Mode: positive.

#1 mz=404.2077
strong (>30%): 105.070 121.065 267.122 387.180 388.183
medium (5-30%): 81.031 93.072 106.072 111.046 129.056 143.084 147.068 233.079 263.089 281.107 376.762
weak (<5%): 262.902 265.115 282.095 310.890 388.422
Composition C22H30NO6+; not identified further. RT = 4.8 min.
Fragment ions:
  387.180 = C22H27O6+ loss of NH3
  282.095 = C13H16NO6+
  267.122 = C14H19O5+
  121.065 = C8H9O+
  105.070 = C8H9+

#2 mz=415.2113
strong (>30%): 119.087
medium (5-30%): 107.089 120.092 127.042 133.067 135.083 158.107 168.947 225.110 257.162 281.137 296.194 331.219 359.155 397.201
Likely formula C24H30O6 ([M+H]+, ion C24H31O6+). RT = 5.2 min.
Ranked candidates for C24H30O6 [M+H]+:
  38% Dimethyldibenzylidene sorbitol, Cc1ccc(C2OC3COC(c4ccc(C)c(C)c4)OC3C(C(O)CO)O2)cc1C
  18% CCc1ccc(C2OC3COC(c4ccc(CC)cc4)OC3C(C(O)CO)O2)cc1
  5% Austinoneol, C=C1C2(C)CC3=C(C)C4(C=CC(=O)OC4(C)C)CCC3(C)C1(C(=O)OC)C(=O)C2O
  39% none of these
Fragment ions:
  397.201 = C24H29O5+ loss of H2O
  281.137 = C15H21O5+
  119.087 = C9H11+

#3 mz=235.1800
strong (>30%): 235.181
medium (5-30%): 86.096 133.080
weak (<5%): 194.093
Likely formula C14H22N2O ([M+H]+, ion C14H23N2O+). Likely class: Benzene and substituted derivatives. RT = 7.7 min.
Fragment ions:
  235.181 = C14H23N2O+ (precursor)
  86.096 = C5H12N+

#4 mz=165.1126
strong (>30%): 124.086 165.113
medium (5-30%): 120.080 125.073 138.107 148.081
Composition C8H13N4+; not identified further. RT = 8.3 min.
Fragment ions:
  165.113 = C8H13N4+ (precursor)
  124.086 = C6H10N3+ loss of C2H3N

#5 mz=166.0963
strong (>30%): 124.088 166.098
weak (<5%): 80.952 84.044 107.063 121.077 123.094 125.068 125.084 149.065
Likely formula C8H11N3O ([M+H]+, ion C8H12N3O+). RT = 8.6 min.
Fragment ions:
  166.098 = C8H12N3O+ (precursor)
  124.088 = C6H10N3+ loss of C2H2O
  121.077 = C7H9N2+ loss of CH3NO
  84.044 = C4H6NO+ loss of C4H6N2

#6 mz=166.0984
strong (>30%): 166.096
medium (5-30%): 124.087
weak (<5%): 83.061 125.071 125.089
Likely formula C8H11N3O ([M+H]+, ion C8H12N3O+). Likely class: Organonitrogen compounds. RT = 9.6 min.
Ranked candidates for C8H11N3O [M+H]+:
  5% N-(4,6-dimethylpyrimidin-2-yl)acetamide, CC(=O)Nc1nc(C)cc(C)n1
  5% N-(2,5-dimethylpyrimidin-4-yl)acetamide, CC(=O)Nc1nc(C)ncc1C (in silico)
  90% none of these
Fragment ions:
  166.096 = C8H12N3O+ (precursor)
  125.071 = C6H9N2O+ loss of C2H3N
  124.087 = C6H10N3+ loss of C2H2O
  83.061 = C4H7N2+ loss of C4H5NO

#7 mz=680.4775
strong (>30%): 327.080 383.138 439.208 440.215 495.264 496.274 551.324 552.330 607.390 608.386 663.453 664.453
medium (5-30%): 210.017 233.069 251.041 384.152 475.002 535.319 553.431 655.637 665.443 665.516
Composition C42H67NO4P+; not identified further. Likely class: Organic phosphoric acids and derivatives. RT = 9.8 min.
Fragment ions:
  664.453 = C41H63NO4P+ loss of CH4
  663.453 = C42H64O4P+ loss of NH3
  608.386 = C37H55NO4P+ loss of C5H12
  607.390 = C38H56O4P+ loss of C4H11N
  553.431 = C39H55NO+•
  551.324 = C34H48O4P+
  535.319 = C33H46NO3P+•
  496.274 = C30H41O4P+•
  495.264 = C30H40O4P+
  383.138 = C22H24O4P+

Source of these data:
Instrument: maXis
Run type: blank
Title: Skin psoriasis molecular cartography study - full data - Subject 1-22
